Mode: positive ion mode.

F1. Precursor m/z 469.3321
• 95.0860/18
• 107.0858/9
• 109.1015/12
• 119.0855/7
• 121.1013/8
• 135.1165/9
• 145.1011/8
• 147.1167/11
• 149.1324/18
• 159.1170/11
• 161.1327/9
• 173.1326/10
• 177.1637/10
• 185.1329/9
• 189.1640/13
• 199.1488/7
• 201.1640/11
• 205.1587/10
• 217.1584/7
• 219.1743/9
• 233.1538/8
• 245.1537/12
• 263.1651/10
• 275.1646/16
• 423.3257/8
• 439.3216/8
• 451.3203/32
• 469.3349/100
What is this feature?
Unassigned. Observed at 347 s.

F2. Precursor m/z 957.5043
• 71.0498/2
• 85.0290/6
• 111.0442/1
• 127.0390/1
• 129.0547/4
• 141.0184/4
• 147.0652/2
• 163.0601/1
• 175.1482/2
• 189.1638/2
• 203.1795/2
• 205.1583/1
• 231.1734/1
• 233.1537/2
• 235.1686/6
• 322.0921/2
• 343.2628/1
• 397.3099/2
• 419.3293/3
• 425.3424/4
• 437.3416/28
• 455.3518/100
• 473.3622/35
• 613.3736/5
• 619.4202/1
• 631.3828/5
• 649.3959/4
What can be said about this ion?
C48H77O19+; most likely C48H76O19 as [M+H]+. No structure assigned. Observed at 354 s.
Peaks: m/z 631.3828 C36H55O9+; m/z 613.3736 C36H53O8+; m/z 473.3622 C30H49O4+; m/z 455.3518 C30H47O3+; m/z 437.3416 C30H45O2+; m/z 235.1686 C15H23O2+; m/z 141.0184 C6H5O4+; m/z 85.0290 C4H5O2+
Chance of each structure for C48H76O19 [M+H]+: CC1OC(OC2C(OC3C(OC4CCC5(C)C(CCC6(C)C5CC=C5C7CC(C)(C)CC(O)C7(C)CC(=O)C56C)C4(C)CO)OC(C(=O)O)C(O)C3O)OC(CO)C(O)C2O)C(O)C(O)C1O: 7%; CC1OC(OC2C(OC3C(OC4CCC5(C)C(CCC6(C)C5C(=O)C=C5C7CC(C)(C)CC(O)C7(C)CCC56C)C4(C)CO)OC(C(=O)O)C(O)C3O)OC(CO)C(O)C2O)C(O)C(O)C1O: 4%; not listed: 89%

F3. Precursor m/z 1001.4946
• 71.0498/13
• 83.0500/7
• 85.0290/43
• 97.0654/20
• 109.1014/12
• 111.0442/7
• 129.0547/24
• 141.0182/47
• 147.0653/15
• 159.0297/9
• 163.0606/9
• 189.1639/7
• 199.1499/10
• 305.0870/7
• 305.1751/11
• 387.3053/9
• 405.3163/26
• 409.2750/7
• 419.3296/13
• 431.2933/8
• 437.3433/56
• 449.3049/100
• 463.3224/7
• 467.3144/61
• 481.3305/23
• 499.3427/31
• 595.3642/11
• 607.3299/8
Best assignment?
Composition C49H77O21+; not identified further. Observed at 355 s.
Peaks: m/z 607.3299 C29H51O13+; m/z 595.3642 C36H51O7+; m/z 499.3427 C31H47O5+; m/z 481.3305 C31H45O4+; m/z 467.3144 C30H43O4+; m/z 463.3224 C31H43O3+; m/z 449.3049 C30H41O3+; m/z 437.3433 C30H45O2+; m/z 431.2933 C30H39O2+; m/z 419.3296 C30H43O+; m/z 409.2750 C27H37O3+; m/z 405.3163 C29H41O+; m/z 387.3053 C29H39+; m/z 305.1751 C18H25O4+; m/z 305.0870 C12H17O9+; m/z 189.1639 C14H21+; m/z 163.0606 C6H11O5+; m/z 159.0297 C6H7O5+; m/z 147.0653 C6H11O4+; m/z 141.0182 C6H5O4+; m/z 129.0547 C6H9O3+; m/z 111.0442 C6H7O2+; m/z 109.1014 C8H13+; m/z 97.0654 C6H9O+; m/z 85.0290 C4H5O2+; m/z 83.0500 C5H7O+; m/z 71.0498 C4H7O+

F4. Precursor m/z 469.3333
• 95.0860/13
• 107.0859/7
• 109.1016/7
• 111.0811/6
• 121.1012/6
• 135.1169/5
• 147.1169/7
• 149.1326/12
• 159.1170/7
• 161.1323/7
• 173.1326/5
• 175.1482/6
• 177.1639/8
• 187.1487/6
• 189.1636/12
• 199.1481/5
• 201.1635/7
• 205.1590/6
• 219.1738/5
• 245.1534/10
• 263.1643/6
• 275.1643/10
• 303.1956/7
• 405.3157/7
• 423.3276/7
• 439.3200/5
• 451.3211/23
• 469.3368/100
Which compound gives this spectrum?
Unassigned. Observed at 346 s.

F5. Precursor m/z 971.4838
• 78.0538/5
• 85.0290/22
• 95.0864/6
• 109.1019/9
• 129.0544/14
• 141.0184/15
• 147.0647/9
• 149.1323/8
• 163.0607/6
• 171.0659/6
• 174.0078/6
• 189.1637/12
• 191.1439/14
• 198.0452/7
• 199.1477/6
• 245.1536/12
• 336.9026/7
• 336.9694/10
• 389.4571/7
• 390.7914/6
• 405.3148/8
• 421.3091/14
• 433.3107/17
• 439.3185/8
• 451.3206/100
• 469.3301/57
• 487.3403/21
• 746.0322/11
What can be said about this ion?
C48H75O20+; most likely C48H74O20 as [M+H]+. No structure assigned. Observed at 355 s.
Peaks: m/z 487.3403 C30H47O5+; m/z 469.3301 C30H45O4+; m/z 451.3206 C30H43O3+; m/z 433.3107 C30H41O2+; m/z 421.3091 C29H41O2+; m/z 405.3148 C29H41O+; m/z 336.9694 C9H5O14+; m/z 245.1536 C16H21O2+; m/z 199.1477 C15H19+; m/z 191.1439 C13H19O+; m/z 189.1637 C14H21+; m/z 171.0659 C8H11O4+; m/z 163.0607 C6H11O5+; m/z 147.0647 C6H11O4+; m/z 141.0184 C6H5O4+; m/z 129.0544 C6H9O3+; m/z 109.1019 C8H13+; m/z 95.0864 C7H11+; m/z 85.0290 C4H5O2+
Chance of each structure for C48H74O20 [M+H]+: CC1OC(OC2C(OC3C(OC4CCC5(C)C(CCC6(C)C5CC=C5C7CC(C)(CO)C(O)CC78CC(OC8=O)C56C)C4(C)C)OC(C(=O)O)C(O)C3O)OC(CO)C(O)C2O)C(O)C(O)C1O: 6%; CC1OC(OC2C(OC3C(OC4CCC5(C)C(CCC6(C)C5CC=C5C7CC(C)(C(=O)O)CC(=O)C7(C)CCC56C)C4(C)CO)OC(C(=O)O)C(O)C3O)OC(CO)C(O)C2O)C(O)C(O)C1O: 6%; CC1OC(OC2C(OC3C(O)OC(C(=O)O)C(O)C3OC3CCC4(C)C(CCC5(C)C4CC=C4C6CC(C)(C(=O)O)CC(=O)C6(C)CCC45C)C3(C)CO)OC(CO)C(O)C2O)C(O)C(O)C1O: 4%; not listed: 84%

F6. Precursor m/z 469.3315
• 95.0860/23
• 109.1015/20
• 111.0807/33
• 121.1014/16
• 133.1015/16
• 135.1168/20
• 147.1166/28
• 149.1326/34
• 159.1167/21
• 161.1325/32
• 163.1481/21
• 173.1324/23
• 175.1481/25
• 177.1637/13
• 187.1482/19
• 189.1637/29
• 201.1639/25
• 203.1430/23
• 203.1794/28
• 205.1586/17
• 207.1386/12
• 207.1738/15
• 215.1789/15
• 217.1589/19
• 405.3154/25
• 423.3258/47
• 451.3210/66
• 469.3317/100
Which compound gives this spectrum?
Composition C30H45O4+; not identified further. Likely class: Prenol lipids. Possibly formed in the source. Observed at 349 s.
Peaks: m/z 469.3317 precursor; m/z 451.3210 C30H43O3+ (H2O lost); m/z 423.3258 C29H43O2+ (CH2O2 lost); m/z 405.3154 C29H41O+ (CH2O2 + H2O lost); m/z 217.1589 C15H21O+; m/z 215.1789 C16H23+; m/z 207.1738 C14H23O+; m/z 207.1386 C13H19O2+; m/z 205.1586 C14H21O+; m/z 203.1794 C15H23+; m/z 203.1430 C14H19O+; m/z 201.1639 C15H21+; m/z 189.1637 C14H21+; m/z 187.1482 C14H19+; m/z 177.1637 C13H21+; m/z 175.1481 C13H19+; m/z 173.1324 C13H17+; m/z 163.1481 C12H19+; m/z 161.1325 C12H17+; m/z 159.1167 C12H15+; m/z 147.1166 C11H15+; m/z 135.1168 C10H15+; m/z 133.1015 C10H13+; m/z 121.1014 C9H13+; m/z 111.0807 C7H11O+; m/z 109.1015 C8H13+; m/z 95.0860 C7H11+

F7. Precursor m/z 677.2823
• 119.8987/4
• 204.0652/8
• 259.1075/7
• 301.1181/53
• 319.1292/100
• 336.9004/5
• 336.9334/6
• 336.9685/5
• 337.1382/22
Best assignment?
Unassigned. Observed at 344 s.

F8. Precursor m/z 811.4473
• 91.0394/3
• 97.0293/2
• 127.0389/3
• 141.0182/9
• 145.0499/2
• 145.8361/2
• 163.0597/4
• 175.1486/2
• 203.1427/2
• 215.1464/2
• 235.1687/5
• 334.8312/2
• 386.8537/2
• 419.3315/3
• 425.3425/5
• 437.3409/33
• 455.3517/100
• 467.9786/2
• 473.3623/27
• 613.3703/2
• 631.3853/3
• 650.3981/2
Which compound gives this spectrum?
C42H67O15+; most likely C42H66O15 as [M+H]+. No structure assigned. Observed at 354 s.
Peaks: m/z 473.3623 C30H49O4+; m/z 455.3517 C30H47O3+; m/z 437.3409 C30H45O2+; m/z 425.3425 C29H45O2+; m/z 235.1687 C15H23O2+; m/z 141.0182 C6H5O4+
Chance of each structure for C42H66O15 [M+H]+: Azukisaponin III, CC1(C(=O)O)CCC2(C)CCC3(C)C(=CCC4C5(C)CCC(OC6OC(C(=O)O)C(O)C(O)C6OC6OC(CO)C(O)C(O)C6O)C(C)(CO)C5CCC43C)C2C1: 10%; not listed: 90%

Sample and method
Species: Crotalaria sagittalis
Mass spectrometer: Orbitrap Fusion
Study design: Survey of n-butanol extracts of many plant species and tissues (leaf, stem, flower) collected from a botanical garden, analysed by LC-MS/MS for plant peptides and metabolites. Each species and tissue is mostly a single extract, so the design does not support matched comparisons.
Setting: botanical garden, adult live plants
Dataset: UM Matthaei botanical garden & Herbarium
Tags: Plant peptides
MassIVE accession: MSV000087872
